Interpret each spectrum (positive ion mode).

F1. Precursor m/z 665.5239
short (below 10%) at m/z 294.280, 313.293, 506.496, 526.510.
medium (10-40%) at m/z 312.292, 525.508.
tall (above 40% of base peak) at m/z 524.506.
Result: Ion C35H74N2O7P+, likely [M+H]+ of C35H73N2O7P; structure open. Estimated probability 0.99. RT 9.4 min.
Fragment ions: 294.280 C19H36NO+; 506.496 C33H64NO2+; 524.506 C33H66NO3+

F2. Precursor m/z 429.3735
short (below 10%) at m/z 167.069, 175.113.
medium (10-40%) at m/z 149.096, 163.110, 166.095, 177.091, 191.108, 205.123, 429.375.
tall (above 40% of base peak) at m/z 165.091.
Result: Composition C29H49O2+; not identified further. Estimated probability 0.98. RT 10.6 min.
Fragment ions: 149.096 C10H13O+; 165.091 C10H13O2+; 175.113 C12H15O+; 177.091 C11H13O2+; 191.108 C12H15O2+; 205.123 C13H17O2+; 429.375 precursor
Chance of each structure for C29H48O2 [M+H]+: Cc1c(C)c2c(c(C)c1O)CCC(C)(C=CCC(C)CCCC(C)CCCC(C)C)O2 0.26; other 0.74

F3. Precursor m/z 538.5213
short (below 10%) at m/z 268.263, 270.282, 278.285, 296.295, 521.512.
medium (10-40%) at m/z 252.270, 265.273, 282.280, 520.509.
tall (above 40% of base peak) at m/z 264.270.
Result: ceramide; Cer 18:1;O2/16:0; C34H67NO3; [M+H]+. RT 11.4 min.
Fragment ions: 252.270 C17H34N+; 264.270 C18H34N+; 282.280 C18H36NO+; 520.509 C34H66NO2+ (loss of H2O)

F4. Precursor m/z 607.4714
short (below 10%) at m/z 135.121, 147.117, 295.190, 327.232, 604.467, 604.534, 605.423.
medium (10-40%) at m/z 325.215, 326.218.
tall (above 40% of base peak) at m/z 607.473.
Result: Composition C38H64NaO4+; not identified further. Estimated probability 0.96. RT 11.4 min.
Fragment ions: 147.117 C11H15+; 327.232 C22H31O2+; 607.473 precursor

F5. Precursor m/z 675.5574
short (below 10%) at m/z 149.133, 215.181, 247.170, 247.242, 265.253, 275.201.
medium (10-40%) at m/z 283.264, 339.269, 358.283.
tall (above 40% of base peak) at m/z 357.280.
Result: Composition C42H75O6+; not identified further. Estimated probability 0.90. RT 10.4 min.
Fragment ions: 149.133 C11H17+; 215.181 C16H23+; 247.170 C16H23O2+; 247.242 C18H31+; 265.253 C18H33O+; 275.201 C18H27O2+; 283.264 C18H35O2+; 339.269 C24H35O+; 357.280 C24H37O2+

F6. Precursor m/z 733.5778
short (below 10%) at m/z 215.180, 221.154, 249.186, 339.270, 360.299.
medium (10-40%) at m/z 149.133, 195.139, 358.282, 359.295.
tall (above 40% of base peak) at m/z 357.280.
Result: Best ion formula, uncertain: C48H77O5+. Estimated probability 0.69. RT 10.4 min.
Fragment ions: 149.133 C11H17+; 195.139 C12H19O2+; 215.180 C16H23+; 221.154 C14H21O2+; 249.186 C16H25O2+; 339.270 C24H35O+; 357.280 C24H37O2+; 359.295 C24H39O2+
Chance of each structure: CCC=CCC=CCC=CCC=CCC=CCCCCCCCC(=O)OC1CCC2(C)C(CCC3C2CC(O)C2(C)C(C(C)CCC(=O)O)CCC32)C1 as [M+H]+ 0.09; CC(CCC(=O)O)C1CCC2C3CCC4CC(OC(=O)CCC(C)C5CCC6C7CCC8CC(O)CCC8(C)C7CC(O)C56C)CCC4(C)C3CCC12C as [M+H-H2O]+ 0.08; CC(CCC(=O)OC1CCC2(C)C(C1)CC(O)C1C2CCC2(C)C(C(C)CCC(=O)O)CCC12)C1CCC2C3C(O)CC4CCCCC4(C)C3CCC12C as [M+H-H2O]+ 0.05; CC(CCC(=O)OC1CCC2(C)C(CCC3C2CC(O)C2(C)C(C(C)CCC(=O)O)CCC32)C1)C1CCC2C3CCC4CC(O)CCC4(C)C3CCC12C as [M+H-H2O]+ 0.05; CC(CCC(=O)OC1CCC2(C)C(C1)CC(O)C1C2CCC2(C)C(C(C)CCC(=O)O)CCC12)C1CCC2C3CCC4CC(O)CCC4(C)C3CCC12C as [M+H-H2O]+ (in silico) 0.04; other 0.69

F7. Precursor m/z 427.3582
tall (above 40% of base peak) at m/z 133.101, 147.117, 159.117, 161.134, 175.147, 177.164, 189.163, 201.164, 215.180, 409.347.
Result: Composition C29H47O2+; not identified further. Estimated probability 1.00. RT 8.8 min.
Fragment ions: 133.101 C10H13+; 147.117 C11H15+; 159.117 C12H15+; 177.164 C13H21+; 189.163 C14H21+; 201.164 C15H21+; 215.180 C16H23+; 409.347 C29H45O+ (loss of H2O)

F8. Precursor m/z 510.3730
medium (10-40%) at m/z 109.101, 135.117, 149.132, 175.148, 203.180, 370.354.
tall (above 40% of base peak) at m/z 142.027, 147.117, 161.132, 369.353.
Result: Level 2: C29H52NO4P | [M+H]+ | CC(C)CCCC(C)C1CCC2C3CC=C4CC(OP(=O)(O)OCCN)CCC4(C)C3CCC12C. RT 8.2 min.
Fragment ions: 109.101 C8H13+; 135.117 C10H15+; 142.027 C2H9NO4P+; 147.117 C11H15+; 149.132 C11H17+; 161.132 C12H17+; 175.148 C13H19+; 203.180 C15H23+; 369.353 C27H45+

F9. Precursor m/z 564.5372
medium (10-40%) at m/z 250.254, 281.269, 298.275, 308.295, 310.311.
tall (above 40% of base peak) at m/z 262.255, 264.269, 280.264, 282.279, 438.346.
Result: Fragments are those of a ceramide. Mass fits Cer 36:2;O2, C36H69NO3, as [M+H]+. RT 10.9 min.
Fragment ions: 250.254 C17H32N+; 264.269 C18H34N+; 280.264 C18H34NO+; 282.279 C18H36NO+; 298.275 C18H36NO2+; 308.295 C20H38NO+; 310.311 C20H40NO+

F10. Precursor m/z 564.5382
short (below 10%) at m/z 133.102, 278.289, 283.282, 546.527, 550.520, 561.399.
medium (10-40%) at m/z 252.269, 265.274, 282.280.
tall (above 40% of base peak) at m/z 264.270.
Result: Cer 18:1;O2/18:1, C36H69NO3, [M+H]+; ceramide by its class-specific fragments. Double-bond positions are not determined. RT 11.5 min.
Fragment ions: 133.102 C10H13+; 252.269 C17H34N+; 264.270 C18H34N+; 282.280 C18H36NO+; 546.527 C36H68NO2+ (loss of H2O); 550.520 C35H68NO3+ (loss of CH2)

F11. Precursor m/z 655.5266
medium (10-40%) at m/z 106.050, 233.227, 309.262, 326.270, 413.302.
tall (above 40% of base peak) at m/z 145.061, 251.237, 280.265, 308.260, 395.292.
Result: Ion C37H71N2O7+, likely [M+H]+ of C37H70N2O7; structure open. Estimated probability 1.00. RT 10.8 min.
Fragment ions: 106.050 C3H8NO3+; 145.061 C5H9N2O3+; 233.227 C17H29+; 251.237 C17H31O+; 280.265 C18H34NO+; 308.260 C19H34NO2+; 326.270 C19H36NO3+; 395.292 C22H39N2O4+; 413.302 C22H41N2O5+
Chance of each structure for C37H70N2O7 [M+H]+: CC(C)CCCCCCCCCCCC(=O)OC(CCCCCCCCCCCC(C)C)CC(=O)NCC(=O)NC(CO)C(=O)O 0.49; NAGlySer 15:0/17:0, CCCCCCCCCCCCCCC(=O)OC(CCCCCCCC)CCCCCCCC(=O)NCC(=O)NC(CO)C(=O)O 0.05; other 0.46

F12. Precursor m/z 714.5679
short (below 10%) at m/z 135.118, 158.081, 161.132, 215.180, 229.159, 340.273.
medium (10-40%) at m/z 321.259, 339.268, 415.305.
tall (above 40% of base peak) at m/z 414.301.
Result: Ion C44H76NO6+, likely [M+H]+ of C44H75NO6; structure open. Estimated probability 0.93. RT 11.1 min.
Fragment ions: 158.081 C7H12NO3+; 161.132 C12H17+; 215.180 C16H23+; 229.159 C16H21O+; 321.259 C24H33+; 339.268 C24H35O+; 414.301 C26H40NO3+
Chance of each structure for C44H75NO6 [M+H]+: CCCCCCCCC=CCCCCCCCC(=O)OC1CCC2(C)C(CCC3C2CC(O)C2(C)C(C(C)CCC(=O)NCC(=O)O)CCC32)C1 (in silico) 0.14; other 0.86

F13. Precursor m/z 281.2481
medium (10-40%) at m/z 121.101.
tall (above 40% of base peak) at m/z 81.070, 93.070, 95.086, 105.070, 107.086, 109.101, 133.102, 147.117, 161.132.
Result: Composition C18H33O2+; not identified further. Estimated probability 1.00. RT 8.6 min.
Fragment ions: 81.070 C6H9+; 93.070 C7H9+; 95.086 C7H11+; 105.070 C8H9+; 107.086 C8H11+; 109.101 C8H13+; 121.101 C9H13+; 133.102 C10H13+; 147.117 C11H15+

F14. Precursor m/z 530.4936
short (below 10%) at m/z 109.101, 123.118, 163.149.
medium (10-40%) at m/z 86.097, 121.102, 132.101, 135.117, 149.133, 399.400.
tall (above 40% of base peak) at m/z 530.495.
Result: Composition C35H64NO2+; not identified further. Estimated probability 0.98. RT 10.1 min.
Fragment ions: 86.097 C5H12N+; 109.101 C8H13+; 121.102 C9H13+; 132.101 C6H14NO2+; 135.117 C10H15+; 149.133 C11H17+; 163.149 C12H19+; 399.400 C29H51+; 530.495 precursor

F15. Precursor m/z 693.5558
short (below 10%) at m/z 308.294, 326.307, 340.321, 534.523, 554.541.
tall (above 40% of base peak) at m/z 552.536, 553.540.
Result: [M+H]+ of PE-Cer 35:0;O3, C37H77N2O7P. Estimated probability 0.92. RT 10.1 min.
Fragment ions: 534.523 C35H68NO2+; 552.536 C35H70NO3+

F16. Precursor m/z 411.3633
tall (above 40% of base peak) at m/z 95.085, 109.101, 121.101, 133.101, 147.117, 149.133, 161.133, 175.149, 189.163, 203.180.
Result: Ion C29H47O+, likely [M+H]+ of C29H46O; structure open. Estimated probability 0.83. RT 8.7 min.
Fragment ions: 95.085 C7H11+; 109.101 C8H13+; 121.101 C9H13+; 133.101 C10H13+; 147.117 C11H15+; 149.133 C11H17+; 161.133 C12H17+; 175.149 C13H19+; 189.163 C14H21+; 203.180 C15H23+
Chance of each structure for C29H46O [M+H]+: CC1(C)CCC2CCC3(C)C(=CCC4C5(C)CCC(=O)C(C)(C)C5CCC43C)C2C1 0.29; CC1CCC2(C)CCC3(C)C(=CCC4C5(C)CCC(=O)C(C)C5CCC43C)C2C1C 0.03; other 0.68

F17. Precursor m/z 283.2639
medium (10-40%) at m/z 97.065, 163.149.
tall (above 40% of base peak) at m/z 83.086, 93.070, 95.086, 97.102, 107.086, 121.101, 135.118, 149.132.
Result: Ion C18H35O2+, likely [M+H]+ of C18H34O2; structure open. Estimated probability 0.85. RT 9.0 min.
Fragment ions: 83.086 C6H11+; 93.070 C7H9+; 95.086 C7H11+; 97.065 C6H9O+; 97.102 C7H13+; 107.086 C8H11+; 121.101 C9H13+; 135.118 C10H15+; 149.132 C11H17+

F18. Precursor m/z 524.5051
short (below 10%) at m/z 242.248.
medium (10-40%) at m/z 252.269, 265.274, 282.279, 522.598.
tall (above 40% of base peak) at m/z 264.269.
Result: Head-group and chain ions give ceramide: Cer 18:1;O2/15:0, C33H65NO3, [M+H]+. RT 11.0 min.
Fragment ions: 252.269 C17H34N+; 264.269 C18H34N+; 282.279 C18H36NO+

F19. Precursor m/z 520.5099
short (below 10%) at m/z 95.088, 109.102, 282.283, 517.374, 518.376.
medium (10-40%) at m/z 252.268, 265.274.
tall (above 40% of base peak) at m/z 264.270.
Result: Head-group and chain ions give ceramide: Cer 18:1;O2/16:0, C34H67NO3, [M+H-H2O]+. Double-bond positions are not determined. RT 11.4 min.
Fragment ions: 252.268 C17H34N+; 264.270 C18H34N+

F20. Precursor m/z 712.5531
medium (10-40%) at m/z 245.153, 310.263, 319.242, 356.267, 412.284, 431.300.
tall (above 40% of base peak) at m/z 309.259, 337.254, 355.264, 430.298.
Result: Ion C44H74NO6+, likely [M+H]+ of C44H73NO6; structure open. Estimated probability 0.91. RT 10.8 min.
Fragment ions: 309.259 C23H33+; 319.242 C24H31+; 337.254 C24H33O+; 355.264 C24H35O2+; 412.284 C26H38NO3+; 430.298 C26H40NO4+
Chance of each structure for C44H73NO6 [M+H]+: CCCCCCCCC=CCCCCCCCC(=O)OC1CCC2(C)C(CCC3C2CC(=O)C2(C)C(C(C)CCC(=O)NCC(=O)O)CCC32)C1 (in silico) 0.16; other 0.84

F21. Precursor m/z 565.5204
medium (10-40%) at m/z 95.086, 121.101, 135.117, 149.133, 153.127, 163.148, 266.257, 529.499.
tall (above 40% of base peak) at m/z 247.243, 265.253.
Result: Composition C36H69O4+; not identified further. Estimated probability 1.00. RT 9.1 min.
Fragment ions: 95.086 C7H11+; 121.101 C9H13+; 135.117 C10H15+; 149.133 C11H17+; 153.127 C10H17O+; 163.148 C12H19+; 247.243 C18H31+; 265.253 C18H33O+; 529.499 C36H65O2+ (loss of 2 H2O)

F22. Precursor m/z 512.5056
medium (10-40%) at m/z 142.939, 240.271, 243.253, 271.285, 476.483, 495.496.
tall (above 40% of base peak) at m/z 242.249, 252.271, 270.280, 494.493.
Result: Ion C32H66NO3+, likely [M+H]+ of C32H65NO3; structure open. Estimated probability 0.98. RT 10.9 min.
Fragment ions: 242.249 C15H32NO+; 270.280 C17H36NO+; 476.483 C32H62NO+ (loss of 2 H2O); 494.493 C32H64NO2+ (loss of H2O)

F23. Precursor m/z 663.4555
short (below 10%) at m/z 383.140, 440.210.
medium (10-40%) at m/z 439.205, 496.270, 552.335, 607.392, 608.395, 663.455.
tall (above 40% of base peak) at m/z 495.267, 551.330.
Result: C42H63O4P, seen as [M+H]+. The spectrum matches Tris(2,4-di-tert-butylphenyl)phosphate, CC(C)(C)c1ccc(OP(=O)(Oc2ccc(C(C)(C)C)cc2C(C)(C)C)Oc2ccc(C(C)(C)C)cc2C(C)(C)C)c(C(C)(C)C)c1 (MSI level 2). RT 11.9 min.
Fragment ions: 383.140 C22H24O4P+; 439.205 C26H32O4P+; 495.267 C30H40O4P+; 551.330 C34H48O4P+; 607.392 C38H56O4P+ (loss of C4H8); 663.455 precursor

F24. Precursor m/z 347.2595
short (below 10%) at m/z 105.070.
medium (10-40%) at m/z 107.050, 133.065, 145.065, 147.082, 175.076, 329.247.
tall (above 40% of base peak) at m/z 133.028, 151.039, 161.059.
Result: Tentative: Ginkgolic acid (C22H34O3, [M+H]+), CCCCCCC=CCCCCCCCc1cccc(O)c1C(=O)O, or a close isomer. Chain isomers are possible. RT 9.3 min.
Fragment ions: 107.050 C7H7O+; 133.028 C8H5O2+; 133.065 C9H9O+; 145.065 C10H9O+; 151.039 C8H7O3+; 161.059 C10H9O2+; 175.076 C11H11O2+; 329.247 C22H33O2+ (loss of H2O)

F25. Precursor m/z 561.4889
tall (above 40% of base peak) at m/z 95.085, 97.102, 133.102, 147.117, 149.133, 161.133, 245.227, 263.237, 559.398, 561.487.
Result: Composition C36H65O4+; not identified further. Likely class: Fatty Acyls. Estimated probability 1.00. RT 8.7 min.
Fragment ions: 95.085 C7H11+; 97.102 C7H13+; 133.102 C10H13+; 147.117 C11H15+; 149.133 C11H17+; 161.133 C12H17+; 245.227 C18H29+; 263.237 C18H31O+; 561.487 precursor

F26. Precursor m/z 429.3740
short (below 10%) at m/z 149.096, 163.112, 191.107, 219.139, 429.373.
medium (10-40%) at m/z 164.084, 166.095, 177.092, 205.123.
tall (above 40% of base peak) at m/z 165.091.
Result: Ion C29H49O2+, likely [M+H]+ of C29H48O2; structure open. Estimated probability 0.74. RT 11.2 min.
Fragment ions: 149.096 C10H13O+; 163.112 C11H15O+; 164.084 C10H12O2+•; 165.091 C10H13O2+; 177.092 C11H13O2+; 191.107 C12H15O2+; 205.123 C13H17O2+; 219.139 C14H19O2+; 429.373 precursor
Chance of each structure for C29H48O2 [M+H]+: C=C(C)CCCC(C)CCCC(C)CCCC1(C)CCc2c(C)c(O)c(C)c(C)c2O1 0.30; C=C(C)C(CCC(C)CCCC(C)C)CCC1(C)CCc2c(C)c(O)c(C)c(C)c2O1 0.03; other 0.67

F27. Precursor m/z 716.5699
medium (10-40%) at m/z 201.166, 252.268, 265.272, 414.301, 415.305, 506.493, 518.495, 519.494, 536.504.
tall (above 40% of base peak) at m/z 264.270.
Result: Ion C40H78NO9+, likely [M+H]+ of C40H77NO9; structure open. Likely class: Sphingolipids. Estimated probability 0.96. RT 10.3 min.
Fragment ions: 252.268 C17H34N+; 264.270 C18H34N+; 506.493 C33H64NO2+; 518.495 C34H64NO2+; 519.494 C38H63+; 536.504 C34H66NO3+

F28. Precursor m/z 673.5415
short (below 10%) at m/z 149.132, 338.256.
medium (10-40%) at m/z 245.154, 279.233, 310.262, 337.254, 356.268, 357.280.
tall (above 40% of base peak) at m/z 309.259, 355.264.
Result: Ion C42H73O6+, likely [M+H]+ of C42H72O6; structure open. Estimated probability 0.95. RT 10.1 min.
Fragment ions: 149.132 C11H17+; 245.154 C16H21O2+; 279.233 C18H31O2+; 309.259 C23H33+; 337.254 C24H33O+; 355.264 C24H35O2+; 357.280 C24H37O2+
Chance of each structure for C42H72O6 [M+H]+: CCCCCCC(O)CCCCCCCCCCC(=O)OC1CCC2(C)C(CCC3C2CC(=O)C2(C)C(C(C)CCC(=O)O)CCC32)C1 (in silico) 0.09; CCCCCCCCC=CCCCCCCCC(=O)OC1CCC2(C)C(C1)CC(O)C1C2CC(O)C2(C)C(C(C)CCC(=O)O)CCC12 0.07; other 0.84

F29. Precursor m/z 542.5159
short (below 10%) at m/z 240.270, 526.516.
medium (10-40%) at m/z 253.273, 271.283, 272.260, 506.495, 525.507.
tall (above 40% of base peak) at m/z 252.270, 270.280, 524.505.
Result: Ion C33H68NO4+, likely [M+H]+ of C33H67NO4; structure open. Estimated probability 0.99. RT 10.9 min.
Fragment ions: 252.270 C17H34N+; 270.280 C17H36NO+; 272.260 C16H34NO2+; 506.495 C33H64NO2+ (loss of 2 H2O); 524.505 C33H66NO3+ (loss of H2O)

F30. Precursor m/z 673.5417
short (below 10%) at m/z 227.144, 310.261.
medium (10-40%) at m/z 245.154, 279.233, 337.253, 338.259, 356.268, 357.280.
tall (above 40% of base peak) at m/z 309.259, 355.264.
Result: Ion C42H73O6+, likely [M+H]+ of C42H72O6; structure open. Estimated probability 0.95. RT 10.2 min.
Fragment ions: 227.144 C16H19O+; 245.154 C16H21O2+; 279.233 C18H31O2+; 309.259 C23H33+; 337.253 C24H33O+; 355.264 C24H35O2+; 357.280 C24H37O2+
Chance of each structure for C42H72O6 [M+H]+: CCCCCCC(O)CCCCCCCCCCC(=O)OC1CCC2(C)C(CCC3C2CC(=O)C2(C)C(C(C)CCC(=O)O)CCC32)C1 (in silico) 0.09; CCCCCCCCC=CCCCCCCCC(=O)OC1CCC2(C)C(C1)CC(O)C1C2CC(O)C2(C)C(C(C)CCC(=O)O)CCC12 0.07; other 0.84

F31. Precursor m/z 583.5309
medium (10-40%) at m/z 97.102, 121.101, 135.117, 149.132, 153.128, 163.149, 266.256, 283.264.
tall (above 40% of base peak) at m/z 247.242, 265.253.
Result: Ion C36H71O5+, likely [M+H]+ of C36H70O5; structure open. Estimated probability 0.93. RT 11.1 min.
Fragment ions: 97.102 C7H13+; 121.101 C9H13+; 135.117 C10H15+; 149.132 C11H17+; 153.128 C10H17O+; 163.149 C12H19+; 247.242 C18H31+; 265.253 C18H33O+; 283.264 C18H35O2+
Chance of each structure for C36H70O5 [M+H]+: 12-(12-hydroxyoctadecanoyloxy)octadecanoic acid, CCCCCCC(O)CCCCCCCCCCC(=O)OC(CCCCCC)CCCCCCCCCCC(=O)O 0.13; 12-(7-hydroxyoctadecanoyloxy)octadecanoic acid, CCCCCCCCCCCC(O)CCCCCC(=O)OC(CCCCCC)CCCCCCCCCCC(=O)O 0.06; other 0.81

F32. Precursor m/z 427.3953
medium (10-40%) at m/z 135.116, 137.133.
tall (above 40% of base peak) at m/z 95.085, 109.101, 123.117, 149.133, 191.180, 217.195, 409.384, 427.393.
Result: Ion C30H51O+, likely [M+H]+ of C30H50O; structure open. Estimated probability 0.95. RT 9.9 min.
Fragment ions: 95.085 C7H11+; 109.101 C8H13+; 123.117 C9H15+; 135.116 C10H15+; 137.133 C10H17+; 149.133 C11H17+; 191.180 C14H23+; 217.195 C16H25+; 409.384 C30H49+ (loss of H2O); 427.393 precursor

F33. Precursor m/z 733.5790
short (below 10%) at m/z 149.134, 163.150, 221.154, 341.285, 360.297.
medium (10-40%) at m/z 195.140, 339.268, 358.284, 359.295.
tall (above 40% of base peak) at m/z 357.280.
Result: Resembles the [M+H]+ spectrum of *OC1CCC2(C)C(C1)CC(O)C1C2CCC2(C)C(C(C)CCC(=O)O)CCC12 with * = one 22:6 acyl chain (m/z 703.5296); the precursor differs by +C2H6. 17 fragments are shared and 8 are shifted. Ion C48H77O5+, neutral C48H76O5. Treat the relationship as a lead only. RT 10.4 min.
Fragment ions: 149.134 C11H17+; 221.154 C14H21O2+; 339.268 C24H35O+; 341.285 C24H37O+; 357.280 C24H37O2+; 359.295 C24H39O2+

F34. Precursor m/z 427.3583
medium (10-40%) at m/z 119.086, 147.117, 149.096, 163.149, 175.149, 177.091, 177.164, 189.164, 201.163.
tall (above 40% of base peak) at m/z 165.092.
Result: Composition C29H47O2+; not identified further. Estimated probability 0.99. RT 8.8 min.
Fragment ions: 119.086 C9H11+; 147.117 C11H15+; 149.096 C10H13O+; 163.149 C12H19+; 165.092 C10H13O2+; 175.149 C13H19+; 177.091 C11H13O2+; 177.164 C13H21+; 189.164 C14H21+; 201.163 C15H21+

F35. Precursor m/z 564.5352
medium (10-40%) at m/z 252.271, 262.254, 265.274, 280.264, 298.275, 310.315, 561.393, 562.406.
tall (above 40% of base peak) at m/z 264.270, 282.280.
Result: Fragments are those of a ceramide. Mass fits Cer 36:2;O2, C36H69NO3, as [M+H]+. RT 11.0 min.
Fragment ions: 262.254 C18H32N+; 264.270 C18H34N+; 280.264 C18H34NO+; 282.280 C18H36NO+; 298.275 C18H36NO2+

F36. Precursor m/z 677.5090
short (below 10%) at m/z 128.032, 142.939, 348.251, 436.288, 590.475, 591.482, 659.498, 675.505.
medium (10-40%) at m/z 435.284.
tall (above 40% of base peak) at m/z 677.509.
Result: Ion C37H70N2NaO7+, likely [M+Na]+ of C37H70N2O7; structure open. Estimated probability 0.97. RT 10.8 min.
Fragment ions: 128.032 C3H7NNaO3+; 348.251 C19H35NNaO3+; 435.284 C22H40N2NaO5+; 590.475 C34H65NNaO5+ (loss of C3H5NO2); 659.498 C37H68N2NaO6+ (loss of H2O)
Chance of each structure for C37H70N2O7 [M+Na]+: CC(C)CCCCCCCCCCCC(=O)OC(CCCCCCCCCCCC(C)C)CC(=O)NCC(=O)NC(CO)C(=O)O 0.48; NAGlySer 15:0/17:0, CCCCCCCCCCCCCCC(=O)OC(CCCCCCCC)CCCCCCCC(=O)NCC(=O)NC(CO)C(=O)O 0.07; CCCC(C)CCCCCCCCCC(CC(=O)NCC(=O)NC(CO)C(=O)O)OC(=O)CCCCCCCCCCCC(C)C 0.05; other 0.40

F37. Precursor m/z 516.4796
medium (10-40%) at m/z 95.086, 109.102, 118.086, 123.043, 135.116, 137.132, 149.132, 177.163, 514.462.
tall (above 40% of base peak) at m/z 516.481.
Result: Composition C34H62NO2+; not identified further. Estimated probability 0.96. RT 9.7 min.
Fragment ions: 95.086 C7H11+; 109.102 C8H13+; 118.086 C5H12NO2+; 135.116 C10H15+; 149.132 C11H17+; 516.481 precursor

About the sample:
Organism or sample type: Homo sapiens
MS platform: maXis
Preparation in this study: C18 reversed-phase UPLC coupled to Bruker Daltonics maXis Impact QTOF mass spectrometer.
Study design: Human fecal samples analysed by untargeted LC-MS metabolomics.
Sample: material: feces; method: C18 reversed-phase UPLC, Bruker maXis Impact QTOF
Data set: ONR - Human- QTOF
